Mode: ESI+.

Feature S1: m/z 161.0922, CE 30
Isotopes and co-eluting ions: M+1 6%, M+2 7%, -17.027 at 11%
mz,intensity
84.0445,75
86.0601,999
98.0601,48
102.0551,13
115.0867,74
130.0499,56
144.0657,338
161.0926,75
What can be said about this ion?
Likely formula C6H12N2O3 ([M+H]+, ion C6H13N2O3+). Estimated probability 0.99. RT = 7.9 min.
Peak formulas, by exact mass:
  84.0445 = C4H6NO+
  86.0601 = C4H8NO+
  98.0601 = C5H8NO+
  115.0867 = C5H11N2O+
  130.0499 = C5H8NO3+
  144.0657 = C6H10NO3+
  161.0926 = C6H13N2O3+ precursor
Ranked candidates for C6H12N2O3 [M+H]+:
  2-[(4-amino-4-oxobutyl)amino]acetic acid, NC(=O)CCCNCC(=O)O: 13%
  none of these: 87%

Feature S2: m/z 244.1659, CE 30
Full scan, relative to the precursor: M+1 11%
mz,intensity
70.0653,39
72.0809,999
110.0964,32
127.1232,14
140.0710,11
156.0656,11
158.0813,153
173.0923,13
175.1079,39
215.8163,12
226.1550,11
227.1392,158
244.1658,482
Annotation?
Likely formula C11H21N3O3 ([M+H]+, ion C11H22N3O3+). Estimated probability 0.74. RT = 7.9 min.
Peak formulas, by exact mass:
  72.0809 = C4H10N+
  158.0813 = C7H12NO3+
  227.1392 = C11H19N2O3+
  244.1658 = C11H22N3O3+ precursor

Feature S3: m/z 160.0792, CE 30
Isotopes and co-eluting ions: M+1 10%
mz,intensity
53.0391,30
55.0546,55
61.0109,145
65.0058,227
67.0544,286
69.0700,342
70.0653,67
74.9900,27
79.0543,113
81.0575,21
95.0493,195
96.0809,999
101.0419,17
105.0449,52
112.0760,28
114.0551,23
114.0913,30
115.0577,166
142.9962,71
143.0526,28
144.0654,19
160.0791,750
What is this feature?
Likely formula C7H13NOS ([M+H]+, ion C7H14NOS+). Estimated probability 0.84. RT = 8.0 min.
Peak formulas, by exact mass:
  55.0546 = C4H7+
  61.0109 = C2H5S+
  65.0058 = CH5OS+
  67.0544 = C5H7+
  69.0700 = C5H9+
  70.0653 = C4H8N+
  79.0543 = C6H7+
  95.0493 = C6H7O+
  96.0809 = C6H10N+
  115.0577 = C6H11S+
  160.0791 = C7H14NOS+ precursor
Ranked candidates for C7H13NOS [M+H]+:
  6-methylsulfinylhexanenitrile, C[S+]([O-])CCCCCC#N: 61%
  6-(methylthio)hexanenitrile oxide, CSCCCCCC#[N+][O-]: 7%
  none of these: 32%

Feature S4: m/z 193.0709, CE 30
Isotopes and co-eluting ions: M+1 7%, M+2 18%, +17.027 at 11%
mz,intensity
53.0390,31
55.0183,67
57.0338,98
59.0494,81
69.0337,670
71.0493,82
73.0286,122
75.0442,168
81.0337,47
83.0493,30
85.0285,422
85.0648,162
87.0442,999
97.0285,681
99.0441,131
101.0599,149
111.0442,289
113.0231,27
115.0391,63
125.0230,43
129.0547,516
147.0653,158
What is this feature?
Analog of Glucono-1,5-lactone (O=C1OC(CO)C(O)C(O)C1O); mass difference +14.0157, +CH2. (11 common, 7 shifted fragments) Formula C7H12O6, [M+H]+. The link is tentative. RT = 7.9 min.
Peak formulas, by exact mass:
  53.0390 = C4H5+
  55.0183 = C3H3O+
  57.0338 = C3H5O+
  59.0494 = C3H7O+
  69.0337 = C4H5O+
  71.0493 = C4H7O+
  73.0286 = C3H5O2+
  75.0442 = C3H7O2+
  81.0337 = C5H5O+
  83.0493 = C5H7O+
  85.0285 = C4H5O2+
  85.0648 = C5H9O+
  87.0442 = C4H7O2+
  97.0285 = C5H5O2+
  99.0441 = C5H7O2+
  101.0599 = C5H9O2+
  111.0442 = C6H7O2+
  113.0231 = C5H5O3+
  115.0391 = C5H7O3+
  125.0230 = C6H5O3+
  129.0547 = C6H9O3+
  147.0653 = C6H11O4+

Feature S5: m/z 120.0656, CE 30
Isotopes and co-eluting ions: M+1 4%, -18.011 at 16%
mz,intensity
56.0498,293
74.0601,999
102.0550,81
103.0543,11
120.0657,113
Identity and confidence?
Likely formula C4H9NO3 ([M+H]+, ion C4H10NO3+). Estimated probability 1.00. RT = 8.0 min.
Peak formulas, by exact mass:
  56.0498 = C3H6N+
  74.0601 = C3H8NO+
  102.0550 = C4H8NO2+
  120.0657 = C4H10NO3+ precursor
Ranked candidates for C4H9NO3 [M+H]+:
  threonine, CC(O)C(N)C(=O)O: 14%
  none of these: 86%

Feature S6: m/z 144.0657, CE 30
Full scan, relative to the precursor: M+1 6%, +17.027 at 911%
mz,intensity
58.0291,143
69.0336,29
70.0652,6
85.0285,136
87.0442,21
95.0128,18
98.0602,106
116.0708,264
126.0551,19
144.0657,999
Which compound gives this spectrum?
Ion formula C6H10NO3+; adduct and structure open. Possibly formed in the source. Estimated probability 1.00. RT = 7.9 min.
Peak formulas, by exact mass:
  58.0291 = C2H4NO+
  69.0336 = C4H5O+
  85.0285 = C4H5O2+
  87.0442 = C4H7O2+
  95.0128 = C5H3O2+
  98.0602 = C5H8NO+
  116.0708 = C5H10NO2+
  126.0551 = C6H8NO2+
  144.0657 = C6H10NO3+ precursor

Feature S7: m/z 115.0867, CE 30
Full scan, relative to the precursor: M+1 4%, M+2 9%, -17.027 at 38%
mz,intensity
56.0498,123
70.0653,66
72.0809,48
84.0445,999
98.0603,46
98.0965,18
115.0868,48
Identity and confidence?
Ion formula C5H11N2O+; adduct and structure open. Possibly formed in the source. Estimated probability 1.00. RT = 7.9 min.
Peak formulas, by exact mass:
  56.0498 = C3H6N+
  70.0653 = C4H8N+
  72.0809 = C4H10N+
  84.0445 = C4H6NO+
  98.0603 = C5H8NO+
  115.0868 = C5H11N2O+ precursor

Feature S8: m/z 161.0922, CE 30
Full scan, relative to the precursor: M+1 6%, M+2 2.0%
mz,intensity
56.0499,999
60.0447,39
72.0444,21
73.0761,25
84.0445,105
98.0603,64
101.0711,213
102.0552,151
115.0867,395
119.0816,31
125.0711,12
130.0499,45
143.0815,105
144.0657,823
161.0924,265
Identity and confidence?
Ion formula C6H13N2O3+; adduct and structure open. Estimated probability 1.00. RT = 8.1 min.
Peak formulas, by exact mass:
  56.0499 = C3H6N+
  84.0445 = C4H6NO+
  98.0603 = C5H8NO+
  101.0711 = C4H9N2O+
  102.0552 = C4H8NO2+
  115.0867 = C5H11N2O+
  130.0499 = C5H8NO3+
  143.0815 = C6H11N2O2+
  144.0657 = C6H10NO3+
  161.0924 = C6H13N2O3+ precursor

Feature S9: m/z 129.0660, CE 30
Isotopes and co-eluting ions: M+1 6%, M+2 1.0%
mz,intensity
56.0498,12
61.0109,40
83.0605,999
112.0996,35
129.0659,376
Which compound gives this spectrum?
Likely formula C5H8N2O2 ([M+H]+, ion C5H9N2O2+). Estimated probability 0.96. RT = 8.1 min.
Peak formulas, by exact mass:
  83.0605 = C4H7N2+
  129.0659 = C5H9N2O2+ precursor
Ranked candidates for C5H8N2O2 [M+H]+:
  3-methyl-4,5-dihydro-1H-pyrazole-5-carboxylic acid, CC1=NNC(C(=O)O)C1: 5%
  2-Amino-4-cyanobutanoic acid, N#CCCC(N)C(=O)O: 5%
  2-methyl-4,5-dihydro-1H-imidazole-5-carboxylic acid, CC1=NCC(C(=O)O)N1: 5%
  1,4,5,6-tetrahydropyridazine-6-carboxylic acid, O=C(O)C1CCC=NN1: 4%
  none of these: 81%

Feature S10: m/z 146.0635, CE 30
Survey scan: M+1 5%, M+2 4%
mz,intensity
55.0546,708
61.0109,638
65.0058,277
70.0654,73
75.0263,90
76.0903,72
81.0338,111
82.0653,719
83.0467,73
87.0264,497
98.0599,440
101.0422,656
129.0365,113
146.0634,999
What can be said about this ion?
Ion formula C6H12NOS+; adduct and structure open. Estimated probability 1.00. RT = 8.0 min.
Peak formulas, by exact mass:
  55.0546 = C4H7+
  61.0109 = C2H5S+
  65.0058 = CH5OS+
  70.0654 = C4H8N+
  75.0263 = C3H7S+
  81.0338 = C5H5O+
  82.0653 = C5H8N+
  87.0264 = C4H7S+
  98.0599 = C5H8NO+
  101.0422 = C5H9S+
  129.0365 = C6H9OS+
  146.0634 = C6H12NOS+ precursor

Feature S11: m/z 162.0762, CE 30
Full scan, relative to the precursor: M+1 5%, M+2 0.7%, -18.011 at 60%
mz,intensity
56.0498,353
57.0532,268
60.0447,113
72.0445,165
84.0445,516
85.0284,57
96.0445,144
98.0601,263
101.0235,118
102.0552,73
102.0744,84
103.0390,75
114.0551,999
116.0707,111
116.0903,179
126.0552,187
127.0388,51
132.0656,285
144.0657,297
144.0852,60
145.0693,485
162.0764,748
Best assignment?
Ion formula C6H12NO4+; adduct and structure open. Estimated probability 1.00. RT = 8.1 min.
Peak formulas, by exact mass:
  56.0498 = C3H6N+
  60.0447 = C2H6NO+
  72.0445 = C3H6NO+
  84.0445 = C4H6NO+
  85.0284 = C4H5O2+
  96.0445 = C5H6NO+
  98.0601 = C5H8NO+
  101.0235 = C4H5O3+
  102.0552 = C4H8NO2+
  103.0390 = C4H7O3+
  114.0551 = C5H8NO2+
  116.0707 = C5H10NO2+
  126.0552 = C6H8NO2+
  127.0388 = C6H7O3+
  132.0656 = C5H10NO3+
  144.0657 = C6H10NO3+
  162.0764 = C6H12NO4+ precursor

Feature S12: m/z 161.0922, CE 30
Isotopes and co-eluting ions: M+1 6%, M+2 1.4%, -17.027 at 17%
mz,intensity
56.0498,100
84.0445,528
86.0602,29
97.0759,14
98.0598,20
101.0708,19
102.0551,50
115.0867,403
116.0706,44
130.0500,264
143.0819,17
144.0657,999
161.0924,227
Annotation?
Ion formula C6H13N2O3+; adduct and structure open. Class: Carboxylic acids and derivatives. Estimated probability 1.00. RT = 8.0 min.
Peak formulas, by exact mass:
  56.0498 = C3H6N+
  84.0445 = C4H6NO+
  102.0551 = C4H8NO2+
  115.0867 = C5H11N2O+
  116.0706 = C5H10NO2+
  130.0500 = C5H8NO3+
  144.0657 = C6H10NO3+
  161.0924 = C6H13N2O3+ precursor

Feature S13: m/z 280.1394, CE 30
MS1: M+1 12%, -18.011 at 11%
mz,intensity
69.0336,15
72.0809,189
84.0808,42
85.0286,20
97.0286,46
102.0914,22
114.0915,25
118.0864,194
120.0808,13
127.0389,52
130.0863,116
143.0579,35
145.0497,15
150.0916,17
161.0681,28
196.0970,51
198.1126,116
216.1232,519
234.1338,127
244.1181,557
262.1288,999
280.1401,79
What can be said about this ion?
Level 3: related to the [M+H]+ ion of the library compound, CC(C)CC(NC(C=O)C(O)C(O)C(O)CO)C(=O)O, with -CH2 (-14.0157 Da). (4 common, 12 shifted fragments) So [M+H]+ of C11H21NO7. Likely change: one CH2 fewer (demethylated form or lower homolog). Treat the relationship as a lead only. RT = 8.0 min.
Peak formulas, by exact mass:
  72.0809 = C4H10N+
  85.0286 = C4H5O2+
  97.0286 = C5H5O2+
  114.0915 = C6H12NO+
  118.0864 = C5H12NO2+
  127.0389 = C6H7O3+
  150.0916 = C9H12NO+
  196.0970 = C10H14NO3+
  198.1126 = C10H16NO3+
  216.1232 = C10H18NO4+
  234.1338 = C10H20NO5+
  244.1181 = C11H18NO5+
  262.1288 = C11H20NO6+
  280.1401 = C11H22NO7+ precursor

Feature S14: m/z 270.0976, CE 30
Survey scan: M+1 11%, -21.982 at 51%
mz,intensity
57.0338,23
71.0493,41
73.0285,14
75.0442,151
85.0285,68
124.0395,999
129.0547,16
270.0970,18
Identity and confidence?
Ion formula C12H16NO6+; adduct and structure open. Estimated probability 0.99. RT = 7.9 min.
Peak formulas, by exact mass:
  71.0493 = C4H7O+
  75.0442 = C3H7O2+
  85.0285 = C4H5O2+
  124.0395 = C6H6NO2+
  270.0970 = C12H16NO6+ precursor
Ranked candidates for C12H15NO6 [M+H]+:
  CC1OC([n+]2cccc(C(=O)[O-])c2)C(O)C(O)C1O (in silico): 14%
  CC1OC(OC(=O)c2cccnc2)C(O)C(O)C1O: 7%
  none of these: 79%

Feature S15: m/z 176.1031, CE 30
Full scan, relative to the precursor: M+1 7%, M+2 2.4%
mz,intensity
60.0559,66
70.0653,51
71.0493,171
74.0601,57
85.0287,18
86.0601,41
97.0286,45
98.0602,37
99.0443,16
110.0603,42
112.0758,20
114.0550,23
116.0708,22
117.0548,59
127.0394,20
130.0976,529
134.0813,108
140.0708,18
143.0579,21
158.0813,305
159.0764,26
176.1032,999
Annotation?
Likely formula C6H13N3O3 ([M+H]+, ion C6H14N3O3+). Estimated probability 0.98. RT = 7.9 min.
Peak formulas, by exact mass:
  70.0653 = C4H8N+
  71.0493 = C4H7O+
  74.0601 = C3H8NO+
  86.0601 = C4H8NO+
  97.0286 = C5H5O2+
  98.0602 = C5H8NO+
  114.0550 = C5H8NO2+
  116.0708 = C5H10NO2+
  117.0548 = C5H9O3+
  130.0976 = C5H12N3O+
  134.0813 = C5H12NO3+
  159.0764 = C6H11N2O3+
  176.1032 = C6H14N3O3+ precursor
Ranked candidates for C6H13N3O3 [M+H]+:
  5-Guanidino-2-hydroxypentanoic acid, N=C(N)NCCCC(O)C(=O)O: 20%
  none of these: 80%

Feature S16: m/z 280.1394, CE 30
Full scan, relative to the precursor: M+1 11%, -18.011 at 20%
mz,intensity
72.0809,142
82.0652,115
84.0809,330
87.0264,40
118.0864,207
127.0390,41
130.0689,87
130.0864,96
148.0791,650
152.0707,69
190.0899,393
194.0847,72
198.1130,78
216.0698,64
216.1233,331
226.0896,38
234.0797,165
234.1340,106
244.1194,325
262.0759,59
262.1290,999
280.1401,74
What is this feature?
Likely formula C11H21NO7 ([M+H]+, ion C11H22NO7+). Estimated probability 0.92. RT = 8.1 min.
Peak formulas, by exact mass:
  72.0809 = C4H10N+
  82.0652 = C5H8N+
  84.0809 = C5H10N+
  118.0864 = C5H12NO2+
  127.0390 = C6H7O3+
  130.0864 = C6H12NO2+
  152.0707 = C8H10NO2+
  198.1130 = C10H16NO3+
  216.1233 = C10H18NO4+
  234.1340 = C10H20NO5+
  262.1290 = C11H20NO6+
  280.1401 = C11H22NO7+ precursor
Ranked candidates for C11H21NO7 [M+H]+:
  N-(1-Deoxy-1-fructosyl)valine, CC(C)C(NCC1(O)OC(CO)C(O)C1O)C(=O)O: 11%
  N-(1-deoxy-fructopyranos-1-yl)-valine betaine, CC(C)C(NCC1(O)OCC(O)C(O)C1O)C(=O)O: 7%
  CC(C)C(NCC(=O)C(O)C(O)C(O)CO)C(=O)O: 3%
  none of these: 79%

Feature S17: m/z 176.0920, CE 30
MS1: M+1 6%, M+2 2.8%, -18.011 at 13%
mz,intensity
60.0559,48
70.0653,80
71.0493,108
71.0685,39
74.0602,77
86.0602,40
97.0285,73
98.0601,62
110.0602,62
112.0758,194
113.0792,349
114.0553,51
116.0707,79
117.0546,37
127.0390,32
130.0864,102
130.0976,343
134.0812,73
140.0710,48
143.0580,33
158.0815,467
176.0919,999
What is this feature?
Ion formula C7H14NO4+; adduct and structure open. Estimated probability 1.00. RT = 8.1 min.
Peak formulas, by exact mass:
  70.0653 = C4H8N+
  71.0493 = C4H7O+
  74.0602 = C3H8NO+
  86.0602 = C4H8NO+
  97.0285 = C5H5O2+
  98.0601 = C5H8NO+
  110.0602 = C6H8NO+
  112.0758 = C6H10NO+
  114.0553 = C5H8NO2+
  116.0707 = C5H10NO2+
  117.0546 = C5H9O3+
  127.0390 = C6H7O3+
  130.0864 = C6H12NO2+
  134.0812 = C5H12NO3+
  140.0710 = C7H10NO2+
  158.0815 = C7H12NO3+
  176.0919 = C7H14NO4+ precursor

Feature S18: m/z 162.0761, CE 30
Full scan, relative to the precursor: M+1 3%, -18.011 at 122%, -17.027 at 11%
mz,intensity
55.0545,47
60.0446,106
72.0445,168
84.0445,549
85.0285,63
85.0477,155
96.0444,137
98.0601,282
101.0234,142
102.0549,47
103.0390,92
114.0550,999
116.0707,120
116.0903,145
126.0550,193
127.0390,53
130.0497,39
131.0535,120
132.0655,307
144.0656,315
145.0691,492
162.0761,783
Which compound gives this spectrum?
Ion formula C6H12NO4+; adduct and structure open. Estimated probability 1.00. RT = 8.0 min.
Peak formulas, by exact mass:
  55.0545 = C4H7+
  60.0446 = C2H6NO+
  72.0445 = C3H6NO+
  84.0445 = C4H6NO+
  85.0285 = C4H5O2+
  96.0444 = C5H6NO+
  98.0601 = C5H8NO+
  101.0234 = C4H5O3+
  102.0549 = C4H8NO2+
  103.0390 = C4H7O3+
  114.0550 = C5H8NO2+
  116.0707 = C5H10NO2+
  126.0550 = C6H8NO2+
  127.0390 = C6H7O3+
  132.0655 = C5H10NO3+
  144.0656 = C6H10NO3+
  162.0761 = C6H12NO4+ precursor

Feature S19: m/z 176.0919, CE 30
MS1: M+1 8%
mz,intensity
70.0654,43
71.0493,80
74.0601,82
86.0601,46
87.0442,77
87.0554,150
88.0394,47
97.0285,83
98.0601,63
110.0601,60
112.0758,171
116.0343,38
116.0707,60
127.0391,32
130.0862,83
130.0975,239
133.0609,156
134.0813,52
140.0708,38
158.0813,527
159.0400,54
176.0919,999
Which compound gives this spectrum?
Ion formula C7H14NO4+; adduct and structure open. Estimated probability 1.00. RT = 8.0 min.
Peak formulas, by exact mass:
  70.0654 = C4H8N+
  71.0493 = C4H7O+
  74.0601 = C3H8NO+
  86.0601 = C4H8NO+
  87.0442 = C4H7O2+
  88.0394 = C3H6NO2+
  97.0285 = C5H5O2+
  98.0601 = C5H8NO+
  110.0601 = C6H8NO+
  112.0758 = C6H10NO+
  116.0343 = C4H6NO3+
  116.0707 = C5H10NO2+
  127.0391 = C6H7O3+
  130.0862 = C6H12NO2+
  134.0813 = C5H12NO3+
  140.0708 = C7H10NO2+
  158.0813 = C7H12NO3+
  176.0919 = C7H14NO4+ precursor

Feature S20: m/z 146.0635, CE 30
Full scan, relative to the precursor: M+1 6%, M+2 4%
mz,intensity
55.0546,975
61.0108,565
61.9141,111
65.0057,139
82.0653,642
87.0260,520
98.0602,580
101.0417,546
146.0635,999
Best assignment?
Ion formula C6H12NOS+; adduct and structure open. Estimated probability 1.00. RT = 8.0 min.
Peak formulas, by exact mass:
  55.0546 = C4H7+
  61.0108 = C2H5S+
  65.0057 = CH5OS+
  82.0653 = C5H8N+
  87.0260 = C4H7S+
  98.0602 = C5H8NO+
  101.0417 = C5H9S+
  146.0635 = C6H12NOS+ precursor

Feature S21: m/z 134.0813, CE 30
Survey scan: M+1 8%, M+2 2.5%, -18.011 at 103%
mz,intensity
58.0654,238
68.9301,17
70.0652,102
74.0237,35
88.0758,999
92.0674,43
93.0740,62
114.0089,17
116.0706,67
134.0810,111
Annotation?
Ion formula C5H12NO3+; adduct and structure open. Class: Carboxylic acids and derivatives. Estimated probability 1.00. RT = 7.9 min.
Peak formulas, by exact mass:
  58.0654 = C3H8N+
  70.0652 = C4H8N+
  88.0758 = C4H10NO+
  116.0706 = C5H10NO2+
  134.0810 = C5H12NO3+ precursor

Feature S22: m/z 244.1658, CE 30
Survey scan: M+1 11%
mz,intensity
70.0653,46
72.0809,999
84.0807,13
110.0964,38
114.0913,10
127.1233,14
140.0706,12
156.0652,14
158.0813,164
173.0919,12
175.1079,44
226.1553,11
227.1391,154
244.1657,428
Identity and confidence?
Likely formula C11H21N3O3 ([M+H]+, ion C11H22N3O3+). Estimated probability 0.74. RT = 8.0 min.
Peak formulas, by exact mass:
  70.0653 = C4H8N+
  72.0809 = C4H10N+
  158.0813 = C7H12NO3+
  175.1079 = C7H15N2O3+
  227.1391 = C11H19N2O3+
  244.1657 = C11H22N3O3+ precursor

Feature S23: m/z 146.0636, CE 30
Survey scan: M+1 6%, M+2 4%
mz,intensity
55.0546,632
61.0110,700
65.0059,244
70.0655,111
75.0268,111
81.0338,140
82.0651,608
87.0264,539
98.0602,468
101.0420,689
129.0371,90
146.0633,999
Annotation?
Ion formula C6H12NOS+; adduct and structure open. Class: Sulfoxides. Estimated probability 1.00. RT = 7.9 min.
Peak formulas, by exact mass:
  55.0546 = C4H7+
  61.0110 = C2H5S+
  65.0059 = CH5OS+
  70.0655 = C4H8N+
  75.0268 = C3H7S+
  81.0338 = C5H5O+
  82.0651 = C5H8N+
  87.0264 = C4H7S+
  98.0602 = C5H8NO+
  101.0420 = C5H9S+
  129.0371 = C6H9OS+
  146.0633 = C6H12NOS+ precursor

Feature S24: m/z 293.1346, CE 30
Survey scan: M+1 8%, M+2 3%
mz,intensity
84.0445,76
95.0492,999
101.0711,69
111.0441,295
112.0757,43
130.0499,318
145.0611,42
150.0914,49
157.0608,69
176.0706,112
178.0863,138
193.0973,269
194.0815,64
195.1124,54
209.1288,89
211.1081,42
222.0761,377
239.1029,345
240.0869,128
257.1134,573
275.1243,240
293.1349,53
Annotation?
Likely formula C11H20N2O7 ([M+H]+, ion C11H21N2O7+). Estimated probability 0.98. RT = 8.0 min.
Peak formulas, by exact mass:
  84.0445 = C4H6NO+
  95.0492 = C6H7O+
  101.0711 = C4H9N2O+
  111.0441 = C6H7O2+
  112.0757 = C6H10NO+
  130.0499 = C5H8NO3+
  145.0611 = C5H9N2O3+
  150.0914 = C9H12NO+
  157.0608 = C6H9N2O3+
  176.0706 = C10H10NO2+
  178.0863 = C10H12NO2+
  193.0973 = C10H13N2O2+
  194.0815 = C10H12NO3+
  195.1124 = C10H15N2O2+
  211.1081 = C10H15N2O3+
  222.0761 = C11H12NO4+
  239.1029 = C11H15N2O4+
  240.0869 = C11H14NO5+
  257.1134 = C11H17N2O5+
  275.1243 = C11H19N2O6+
  293.1349 = C11H21N2O7+ precursor

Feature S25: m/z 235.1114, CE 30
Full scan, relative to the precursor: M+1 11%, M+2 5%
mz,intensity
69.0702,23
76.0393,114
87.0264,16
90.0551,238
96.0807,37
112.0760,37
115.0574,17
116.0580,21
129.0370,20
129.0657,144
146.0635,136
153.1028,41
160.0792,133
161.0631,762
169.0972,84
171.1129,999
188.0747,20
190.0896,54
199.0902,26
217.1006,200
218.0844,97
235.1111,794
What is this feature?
Likely formula C9H18N2O3S ([M+H]+, ion C9H19N2O3S+). Class: Carboxylic acids and derivatives. Estimated probability 0.95. RT = 8.0 min.
Peak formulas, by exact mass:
  76.0393 = C2H6NO2+
  90.0551 = C3H8NO2+
  129.0657 = C5H9N2O2+
  146.0635 = C6H12NOS+
  153.1028 = C8H13N2O+
  160.0792 = C7H14NOS+
  161.0631 = C7H13O2S+
  169.0972 = C8H13N2O2+
  171.1129 = C8H15N2O2+
  190.0896 = C8H16NO2S+
  217.1006 = C9H17N2O2S+
  218.0844 = C9H16NO3S+
  235.1111 = C9H19N2O3S+ precursor

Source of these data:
Species: Arabidopsis thaliana
Mass spectrometer: Thermo Q Exactive HF hybrid Orbitrap
Material: plant tissue
Method: HILIC amide, positive mode
Project: Arabidopsis Nit1 knockout metabolomics
